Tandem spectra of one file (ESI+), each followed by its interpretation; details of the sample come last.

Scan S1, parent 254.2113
mz[60.0450]=1000 C2H6NO+ / mz[69.0705]=217 C5H9+ / mz[81.0704]=265 C6H9+ / mz[83.0860]=73 C6H11+ / mz[93.0702]=131 C7H9+ / mz[95.0859]=303 C7H11+ / mz[107.0858]=176 C8H11+ / mz[109.1013]=147 C8H13+ / mz[121.1013]=347 / mz[135.1168]=168 / mz[136.1201]=119 / mz[137.1326]=85 C10H17+ / mz[159.1167]=52 / mz[177.1636]=276 C13H21+ loss of C2H7NO2
Which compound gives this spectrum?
Ion formula C15H28NO2+; adduct and structure open. Confidence 1.00. Retention 198 s.

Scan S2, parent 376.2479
mz[107.0858]=200 C8H11+ / mz[109.1014]=144 C8H13+ / mz[121.1013]=229 / mz[131.0855]=164 / mz[145.1011]=145 / mz[147.1168]=203 / mz[149.0961]=397 C10H13O+ / mz[171.1167]=146 / mz[253.1947]=445 C19H25+ / mz[271.2054]=450 C19H27O+ / mz[299.2002]=574 C20H27O2+ loss of C2H7NO2 / mz[300.2018]=160 / mz[317.2100]=188 / mz[376.2480]=1000 C22H34NO4+ precursor
Which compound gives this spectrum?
Ion formula C22H34NO4+; adduct and structure open. Confidence 1.00. Retention 199 s.

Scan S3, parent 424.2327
mz[58.0658]=1000 C3H8N+ / mz[60.0450]=167 C2H6NO+ / mz[74.0969]=802 C4H12N+ / mz[83.0494]=106 C5H7O+ / mz[98.0968]=135 C6H12N+ / mz[100.0760]=402 C5H10NO+ / mz[107.0857]=380 C8H11+ / mz[121.1011]=140 / mz[149.0958]=137 C10H13O+ / mz[167.1067]=691 C10H15O2+ / mz[219.2023]=181 / mz[301.1781]=127 / mz[406.2191]=109 / mz[424.2303]=172 C22H34NO7+ precursor
Annotation?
Ion formula C22H34NO7+; adduct and structure open. Confidence 0.97. Retention 199 s.

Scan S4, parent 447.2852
mz[74.0606]=102 C3H8NO+ / mz[74.0970]=116 C4H12N+ / mz[116.0707]=199 C5H10NO2+ / mz[195.1169]=156 C15H15+ / mz[225.1635]=103 C17H21+ / mz[251.1791]=1000 C19H23+ / mz[252.1827]=231 / mz[269.1889]=110 / mz[310.2161]=142 C21H28NO+ / mz[311.1988]=217 / mz[312.2013]=77 / mz[328.2269]=210 C21H30NO2+ / mz[330.2067]=118 C20H28NO3+ / mz[370.2375]=177 C23H32NO3+ loss of C2H7NO2
What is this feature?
Ion C25H39N2O5+; neutral C25H38N2O5, RDBE 8; structure open. Retention 200 s.

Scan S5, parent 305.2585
mz[189.1636]=51 C14H21+ / mz[246.2214]=1000 C17H28N+ loss of C2H5NO / mz[247.2249]=198 / mz[305.2584]=437 C19H33N2O+ precursor
Annotation?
Ion C19H33N2O+, likely [M+H]+ of C19H32N2O; structure open. Confidence 0.74. Retention 201 s.

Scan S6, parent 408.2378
mz[58.0658]=569 C3H8N+ / mz[60.0450]=307 C2H6NO+ / mz[74.0970]=1000 C4H12N+ / mz[107.0857]=212 C8H11+ / mz[109.1014]=220 C8H13+ / mz[121.1013]=178 / mz[133.1016]=183 / mz[145.1012]=215 / mz[269.1905]=248 C19H25O+ / mz[285.1850]=375 C19H25O2+ / mz[287.1994]=381 / mz[330.2062]=176 C20H28NO3+ loss of C2H6O3 / mz[333.2040]=216 / mz[408.2369]=602 C22H34NO6+ precursor
Annotation?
Ion formula C22H34NO6+; adduct and structure open. Confidence 0.99. Retention 201 s.

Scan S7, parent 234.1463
mz[60.0450]=96 C2H6NO+ / mz[81.0704]=110 C6H9+ / mz[95.0857]=103 C7H11+ / mz[105.0701]=88 C8H9+ / mz[107.0854]=109 C8H11+ / mz[119.0858]=137 C9H11+ / mz[121.1013]=160 / mz[133.1010]=114 / mz[136.1120]=161 C9H14N+ loss of C3H7NaO2 / mz[159.1166]=109 / mz[175.1116]=109 C12H15O+ loss of H6NNaO / mz[175.1480]=100 / mz[178.1590]=1000 / mz[234.1465]=403 C12H21NNaO2+ precursor
Best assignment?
Ion formula C12H21NNaO2+; adduct and structure open. This ion alone may not settle the call. Confidence 0.95. Retention 202 s.

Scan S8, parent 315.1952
mz[74.0970]=605 / mz[107.0858]=309 C8H11+ / mz[109.1014]=412 C8H13+ / mz[121.1014]=308 / mz[133.1014]=385 / mz[147.0804]=495 C10H11O+ / mz[149.0962]=549 C10H13O+ / mz[161.0961]=373 C11H13O+ / mz[163.1118]=1000 C11H15O+ / mz[187.1116]=562 C13H15O+ / mz[199.1482]=337 C15H19+ / mz[269.1898]=660 C19H25O+ loss of CH2O2 / mz[271.2055]=362 C19H27O+ loss of CO2 / mz[315.1956]=549 C20H27O3+ precursor
Identity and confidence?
Ion formula C20H27O3+; adduct and structure open. Confidence 1.00. Retention 202 s.

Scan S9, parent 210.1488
mz[60.0451]=1000 C2H6NO+ / mz[93.0703]=416 C7H9+ / mz[99.0444]=457 C5H7O2+ / mz[107.0858]=311 C8H11+ / mz[109.0651]=768 C7H9O+ / mz[109.1016]=245 C8H13+ / mz[133.1013]=148 / mz[135.1169]=710 / mz[150.1276]=195 C10H16N+ loss of C2H4O2 / mz[151.1118]=373 C10H15O+ loss of C2H5NO / mz[152.1433]=197 C10H18N+ loss of C2H2O2 / mz[153.1274]=332 C10H17O+ loss of C2H3NO / mz[168.1382]=228 C10H18NO+ loss of C2H2O / mz[194.1541]=239
Annotation?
Ion formula C12H20NO2+; adduct and structure open. Confidence 1.00. Retention 203 s.

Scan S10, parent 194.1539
mz[60.0451]=558 C2H6NO+ / mz[79.0548]=77 C6H7+ / mz[81.0704]=109 C6H9+ / mz[93.0703]=1000 C7H9+ / mz[94.0735]=74 / mz[95.0859]=60 C7H11+ loss of C5H9NO / mz[107.0858]=275 C8H11+ loss of C4H9NO / mz[135.0443]=61 / mz[135.1168]=842 / mz[136.1202]=94 / mz[137.1326]=54 C10H17+ loss of C2H3NO / mz[152.1433]=688 C10H18N+ loss of C2H2O / mz[153.1469]=76 / mz[194.1538]=604 C12H20NO+ precursor
What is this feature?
Ion formula C12H20NO+; adduct and structure open. Confidence 0.99. Retention 203 s.

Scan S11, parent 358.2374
mz[74.0970]=646 C4H12N+ / mz[121.1014]=195 / mz[147.0805]=301 C10H11O+ / mz[171.1168]=193 / mz[188.1069]=1000 C12H14NO+ / mz[190.1228]=374 C12H16NO+ / mz[230.1536]=768 C15H20NO+ / mz[253.1951]=273 C19H25+ / mz[270.1852]=402 C18H24NO+ loss of C4H8O2 / mz[299.2011]=219 C20H27O2+ loss of C2H5NO / mz[301.2170]=291 C20H29O2+ loss of C2H3NO / mz[312.2319]=324 C21H30NO+ loss of CH2O2 / mz[328.1903]=415 C20H26NO3+ loss of C2H6 / mz[358.2389]=557 C22H32NO3+ precursor
What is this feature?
Ion C22H32NO3+, likely [M+H]+ of C22H31NO3; structure open. Class: Prenol lipids. Confidence 0.97. Retention 203 s.
Ranked candidates for C22H31NO3 [M+H]+: CC(=O)Nc1cc2c(cc1C(C)C)CCC1C(C)(C(=O)O)CCCC21C (0.29) | other (0.71)

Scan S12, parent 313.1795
mz[74.0970]=285 / mz[107.0857]=91 C8H11+ / mz[145.0649]=109 C10H9O+ / mz[147.0804]=105 C10H11O+ / mz[157.1013]=113 / mz[159.0804]=1000 C11H11O+ / mz[160.0840]=126 / mz[185.0960]=468 C13H13O+ / mz[187.1117]=222 C13H15O+ / mz[211.1117]=104 C15H15O+ / mz[252.1512]=114 C18H20O+• / mz[267.1736]=159 C19H23O+ loss of CH2O2 / mz[269.1895]=200 C19H25O+ loss of CO2 / mz[313.1793]=768 C20H25O3+ precursor
What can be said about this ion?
Ion formula C20H25O3+; adduct and structure open. Confidence 1.00. Retention 204 s.

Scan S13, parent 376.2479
mz[60.0451]=129 C2H6NO+ / mz[107.0858]=143 C8H11+ / mz[109.1015]=125 C8H13+ / mz[121.1013]=200 / mz[131.0856]=149 / mz[145.1011]=115 / mz[149.0961]=764 C10H13O+ / mz[171.1168]=159 / mz[253.1948]=338 C19H25+ / mz[271.2055]=297 C19H27O+ / mz[299.2004]=455 C20H27O2+ loss of C2H7NO2 / mz[300.2020]=125 / mz[317.2100]=185 / mz[376.2481]=1000 C22H34NO4+ precursor
Best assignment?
Ion formula C22H34NO4+; adduct and structure open. Class: Prenol lipids. Confidence 0.99. Retention 204 s.

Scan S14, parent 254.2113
mz[60.0451]=1000 C2H6NO+ / mz[69.0705]=266 C5H9+ / mz[81.0704]=383 C6H9+ / mz[83.0861]=74 C6H11+ / mz[93.0703]=117 C7H9+ / mz[95.0860]=384 C7H11+ / mz[107.0858]=229 C8H11+ / mz[109.1015]=149 C8H13+ / mz[121.1014]=491 / mz[135.1169]=95 / mz[137.1325]=190 C10H17+ / mz[177.1638]=368 C13H21+ loss of C2H7NO2 / mz[178.1672]=68 / mz[249.0910]=172
What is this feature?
Ion formula C15H28NO2+; adduct and structure open. Confidence 1.00. Retention 204 s.

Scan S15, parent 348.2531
mz[60.0451]=660 / mz[74.0971]=469 / mz[95.0860]=442 C7H11+ / mz[107.0857]=327 C8H11+ / mz[109.1015]=401 C8H13+ / mz[133.1015]=308 / mz[149.0961]=823 C10H13O+ / mz[159.1168]=321 / mz[161.0599]=403 C10H9O2+ / mz[227.1429]=567 / mz[253.1950]=319 C19H25+ loss of C2H9NO3 / mz[271.2049]=580 C19H27O+ loss of C2H7NO2 / mz[290.1755]=575 C17H24NO3+ loss of C4H10 / mz[348.2531]=1000 C21H34NO3+ precursor
Identity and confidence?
Ion formula C21H34NO3+; adduct and structure open. Confidence 1.00. Retention 205 s.

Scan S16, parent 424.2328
mz[57.0705]=113 C4H9+ / mz[58.0659]=165 C3H8N+ / mz[60.0452]=124 C2H6NO+ / mz[74.0970]=1000 C4H12N+ / mz[95.0859]=126 C7H11+ / mz[107.0857]=288 C8H11+ / mz[109.1016]=138 C8H13+ / mz[167.1067]=380 C10H15O2+ / mz[273.1831]=124 / mz[301.1792]=156 C19H25O3+ / mz[346.1994]=277 / mz[364.2112]=170 C20H30NO5+ loss of C2H4O2 / mz[406.2193]=113 / mz[424.2273]=188
Best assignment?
Ion formula C22H34NO7+; adduct and structure open. Confidence 0.99. Retention 205 s.

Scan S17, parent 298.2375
mz[60.0451]=419 / mz[74.0970]=1000 / mz[95.0858]=246 C7H11+ / mz[107.0858]=218 C8H11+ / mz[121.1014]=206 / mz[133.1011]=299 / mz[145.1010]=260 / mz[147.1168]=275 / mz[155.0854]=341 C12H11+ / mz[159.1167]=250 / mz[197.1327]=239 / mz[203.1794]=492 C15H23+ loss of C2H9NO3 / mz[211.1478]=422 / mz[253.1946]=746
What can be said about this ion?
Ion formula C17H32NO3+; adduct and structure open. Confidence 1.00. Retention 205 s.

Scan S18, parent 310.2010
mz[60.0450]=69 / mz[74.0970]=174 / mz[95.0858]=65 C7H11+ / mz[107.0858]=81 C8H11+ / mz[145.0647]=71 C10H9O+ / mz[146.0963]=204 / mz[157.1011]=116 / mz[159.0804]=1000 C11H11O+ / mz[185.0960]=452 / mz[197.0963]=65 C14H13O+ / mz[211.1115]=95 C15H15O+ loss of C2H13NO3 / mz[252.1509]=102 / mz[267.1739]=149 / mz[284.2011]=84
Annotation?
Ion formula C17H28NO4+; adduct and structure open. Confidence 0.98. Retention 206 s.

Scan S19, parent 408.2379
mz[58.0658]=572 C3H8N+ / mz[60.0450]=382 C2H6NO+ / mz[74.0971]=1000 C4H12N+ / mz[100.0761]=256 C5H10NO+ / mz[107.0859]=291 C8H11+ / mz[267.1749]=287 C19H23O+ / mz[269.1896]=322 C19H25O+ / mz[285.1850]=777 C19H25O2+ / mz[287.2001]=307 C19H27O2+ / mz[289.1437]=240 C17H21O4+ / mz[313.1788]=278 / mz[330.2070]=300 C20H28NO3+ loss of C2H6O3 / mz[390.2273]=300 C22H32NO5+ loss of H2O / mz[408.2380]=938 C22H34NO6+ precursor
Which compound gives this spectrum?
Ion formula C22H34NO6+; adduct and structure open. Confidence 0.99. Retention 206 s.

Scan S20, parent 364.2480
mz[60.0450]=163 / mz[70.0657]=167 / mz[74.0970]=1000 / mz[81.0705]=109 C6H9+ / mz[95.0861]=96 C7H11+ / mz[107.0857]=145 C8H11+ / mz[109.1015]=134 C8H13+ / mz[119.0855]=118 C9H11+ / mz[121.1016]=95 / mz[133.1015]=153 / mz[145.1008]=95 / mz[159.1163]=105 / mz[287.1991]=201 / mz[364.2463]=188 C21H34NO4+ precursor
Which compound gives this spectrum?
Ion formula C21H34NO4+; adduct and structure open. Confidence 1.00. Retention 207 s.

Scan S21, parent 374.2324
mz[58.0658]=234 C3H8N+ / mz[60.0450]=420 C2H6NO+ / mz[121.1013]=276 / mz[147.0804]=240 C10H11O+ / mz[149.0961]=648 C10H13O+ / mz[251.1791]=410 C19H23+ / mz[253.1947]=217 C19H25+ / mz[269.1898]=437 C19H25O+ / mz[271.2053]=258 C19H27O+ / mz[297.1846]=245 C20H25O2+ loss of C2H7NO2 / mz[299.2003]=238 C20H27O2+ loss of C2H5NO2 / mz[315.1950]=611 C20H27O3+ loss of C2H5NO / mz[317.2106]=420 C20H29O3+ loss of C2H3NO / mz[374.2322]=1000 C22H32NO4+ precursor
Annotation?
Ion formula C22H32NO4+; adduct and structure open. Confidence 0.92. Retention 207 s.

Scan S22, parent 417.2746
mz[58.0658]=155 C3H8N+ / mz[60.0451]=140 C2H6NO+ / mz[70.0658]=203 C4H8N+ / mz[74.0970]=139 C4H12N+ / mz[112.0761]=173 C6H10NO+ / mz[197.1328]=157 C15H17+ / mz[199.1481]=286 C15H19+ / mz[211.1482]=202 C16H19+ / mz[245.1534]=368 C16H21O2+ / mz[253.1949]=592 C19H25+ / mz[254.1987]=156 / mz[299.2003]=1000 C20H27O2+ / mz[300.2028]=261 / mz[417.2742]=390 C24H37N2O4+ precursor
Best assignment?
Ion formula C24H37N2O4+; adduct and structure open. This ion alone may not settle the call. Confidence 0.94. Retention 207 s.

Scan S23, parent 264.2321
mz[60.0451]=88 C2H6NO+ / mz[70.0657]=77 C4H8N+ / mz[81.0704]=79 C6H9+ / mz[93.0703]=71 C7H9+ / mz[95.0859]=67 C7H11+ / mz[107.0859]=95 C8H11+ / mz[119.0857]=68 C9H11+ / mz[121.1014]=77 / mz[138.1276]=79 C9H16N+ / mz[147.1166]=108 / mz[149.1324]=81 / mz[189.1640]=65 C14H21+ loss of C3H9NO / mz[246.2213]=125 C17H28N+ loss of H2O / mz[264.2317]=1000 C17H30NO+ precursor
Best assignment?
Ion formula C17H30NO+; adduct and structure open. Confidence 0.91. Retention 208 s.

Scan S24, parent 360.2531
mz[60.0450]=107 C2H6NO+ / mz[107.0858]=139 C8H11+ / mz[121.1013]=195 / mz[123.0805]=98 C8H11O+ / mz[131.0856]=97 / mz[145.1011]=182 / mz[147.0804]=361 C10H11O+ / mz[147.1167]=95 / mz[149.0961]=225 C10H13O+ / mz[271.2053]=122 C19H27O+ loss of C3H7NO2 / mz[283.2052]=587 C20H27O+ loss of C2H7NO2 / mz[284.2076]=158 / mz[301.2156]=386 C20H29O2+ loss of C2H5NO / mz[360.2536]=1000 C22H34NO3+ precursor
Annotation?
Ion formula C22H34NO3+; adduct and structure open. Class: Prenol lipids. Confidence 1.00. Retention 209 s.

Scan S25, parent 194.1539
mz[60.0450]=417 C2H6NO+ / mz[79.0547]=68 C6H7+ / mz[81.0704]=123 C6H9+ / mz[93.0703]=631 C7H9+ / mz[107.0858]=182 C8H11+ loss of C4H9NO / mz[110.0967]=58 C7H12N+ loss of C5H8O / mz[124.1122]=63 C8H14N+ loss of C4H6O / mz[135.0440]=61 / mz[135.1168]=567 / mz[136.1202]=68 / mz[137.1325]=65 C10H17+ loss of C2H3NO / mz[152.1432]=1000 C10H18N+ loss of C2H2O / mz[153.1468]=114 / mz[194.1538]=472 C12H20NO+ precursor
Identity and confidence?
Ion formula C12H20NO+; adduct and structure open. Confidence 0.99. Retention 209 s.

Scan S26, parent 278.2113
mz[60.0451]=162 C2H6NO+ / mz[81.0704]=128 C6H9+ / mz[95.0859]=148 C7H11+ / mz[101.0600]=674 C5H9O2+ / mz[107.0859]=146 C8H11+ / mz[123.1170]=136 / mz[145.1011]=273 / mz[159.1167]=226 / mz[161.1325]=124 / mz[180.1745]=1000 C12H22N+ loss of C5H6O2 / mz[201.1637]=255 C15H21+ loss of C2H7NO2 / mz[203.1794]=124 C15H23+ loss of C2H5NO2 / mz[219.1741]=192 C15H23O+ loss of C2H5NO / mz[278.2112]=525 C17H28NO2+ precursor
What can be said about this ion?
Tentative composition C17H28NO2+. Confidence 0.65. Retention 209 s.

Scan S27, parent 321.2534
mz[60.0451]=132 C2H6NO+ / mz[74.0971]=51 C4H12N+ / mz[82.0657]=97 C5H8N+ / mz[100.0761]=1000 C5H10NO+ / mz[101.0795]=47 / mz[123.1171]=43 / mz[142.0863]=319 C7H12NO2+ / mz[180.1747]=662 C12H22N+ / mz[181.1781]=97 / mz[203.1794]=198 C15H23+ / mz[244.2061]=133 C17H26N+ loss of C2H7NO2 / mz[262.2164]=108 C17H28NO+ loss of C2H5NO / mz[303.2441]=152 C19H31N2O+ loss of H2O / mz[321.2543]=157 C19H33N2O2+ precursor
What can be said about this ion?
Tentative composition C19H33N2O2+. Confidence 0.77. Retention 209 s.

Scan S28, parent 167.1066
mz[79.0548]=167 C6H7+ loss of C4H8O2 / mz[81.0704]=381 C6H9+ loss of C4H6O2 / mz[84.9602]=530 / mz[93.0703]=256 C7H9+ loss of C3H6O2 / mz[99.0444]=145 C5H7O2+ loss of C5H8 / mz[105.0703]=127 C8H9+ loss of C2H6O2 / mz[107.0858]=1000 C8H11+ loss of C2H4O2 / mz[109.0650]=254 C7H9O+ loss of C3H6O / mz[116.9662]=168 / mz[121.1014]=287 / mz[123.1170]=203 / mz[139.9822]=155 / mz[149.0961]=282 C10H13O+ loss of H2O / mz[167.1064]=217 C10H15O2+ precursor
Which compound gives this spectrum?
Ion formula C10H15O2+; adduct and structure open. Confidence 1.00. Retention 209 s.

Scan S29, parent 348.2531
mz[60.0450]=629 / mz[95.0859]=450 C7H11+ / mz[109.1017]=329 C8H13+ / mz[147.0804]=452 C10H11O+ / mz[149.0962]=547 C10H13O+ / mz[159.1168]=349 / mz[161.0598]=376 C10H9O2+ / mz[197.1329]=366 / mz[227.1429]=804 / mz[244.1693]=386 C16H22NO+ / mz[253.1952]=415 C19H25+ loss of C2H9NO3 / mz[271.2053]=829 C19H27O+ loss of C2H7NO2 / mz[290.1757]=811 C17H24NO3+ loss of C4H10 / mz[348.2518]=1000 C21H34NO3+ precursor
Annotation?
Ion formula C21H34NO3+; adduct and structure open. Confidence 1.00. Retention 210 s.

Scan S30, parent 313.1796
mz[74.0970]=401 / mz[107.0858]=68 C8H11+ / mz[145.0648]=83 C10H9O+ / mz[157.1012]=89 / mz[159.0803]=1000 C11H11O+ / mz[160.0837]=122 / mz[185.0960]=453 C13H13O+ / mz[187.1118]=139 C13H15O+ / mz[197.0962]=68 C14H13O+ / mz[211.1117]=87 C15H15O+ / mz[252.1509]=87 / mz[267.1739]=106 C19H23O+ loss of CH2O2 / mz[269.1898]=77 C19H25O+ loss of CO2 / mz[313.1793]=680 C20H25O3+ precursor
Best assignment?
Ion formula C20H25O3+; adduct and structure open. Possibly formed in the source. Confidence 1.00. Retention 210 s.

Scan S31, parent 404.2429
mz[58.0658]=525 C3H8N+ / mz[60.0451]=743 C2H6NO+ / mz[70.0657]=569 C4H8N+ / mz[74.0970]=762 C4H12N+ / mz[107.0857]=446 C8H11+ / mz[109.1014]=716 C8H13+ / mz[131.0857]=551 / mz[133.1014]=396 / mz[147.0804]=1000 C10H11O+ / mz[190.1222]=429 C12H16NO+ / mz[267.1741]=980 C19H23O+ / mz[269.1902]=937 C19H25O+ / mz[327.1938]=455 / mz[404.2458]=420 C23H34NO5+ precursor
Identity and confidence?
Ion formula C23H34NO5+; adduct and structure open. Confidence 0.91. Retention 210 s.

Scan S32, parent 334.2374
mz[60.0450]=550 / mz[74.0969]=779 / mz[81.0704]=325 C6H9+ / mz[93.0703]=367 C7H9+ / mz[95.0859]=365 C7H11+ / mz[107.0859]=338 C8H11+ / mz[109.1013]=382 C8H13+ / mz[121.1015]=403 / mz[145.1013]=447 / mz[159.1167]=426 / mz[161.0962]=446 C11H13O+ / mz[199.1479]=683 C15H19+ / mz[217.1587]=340 C15H21O+ / mz[334.2372]=1000 C20H32NO3+ precursor
Best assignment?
Ion formula C20H32NO3+; adduct and structure open. Confidence 1.00. Retention 211 s.

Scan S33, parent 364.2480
mz[58.0659]=207 / mz[60.0451]=380 / mz[70.0656]=196 / mz[74.0970]=1000 / mz[81.0704]=183 C6H9+ / mz[95.0861]=238 C7H11+ / mz[107.0858]=232 C8H11+ / mz[109.1016]=308 C8H13+ / mz[121.1014]=189 / mz[133.1011]=204 / mz[159.1169]=181 / mz[215.1428]=199 C15H19O+ / mz[243.1382]=210 / mz[287.2004]=320 C19H27O2+ loss of C2H7NO2
What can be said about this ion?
Ion formula C21H34NO4+; adduct and structure open. Confidence 1.00. Retention 212 s.

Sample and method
Source given for the study: environmental samples
MS platform: Q Exactive HF
Preparation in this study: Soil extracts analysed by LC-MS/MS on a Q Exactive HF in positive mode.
Method: positive mode LC-MS/MS, Q Exactive HF
Material: forest soil
Setting: forest
Project: Tuebingen Forest Soil Meta-Metabolome
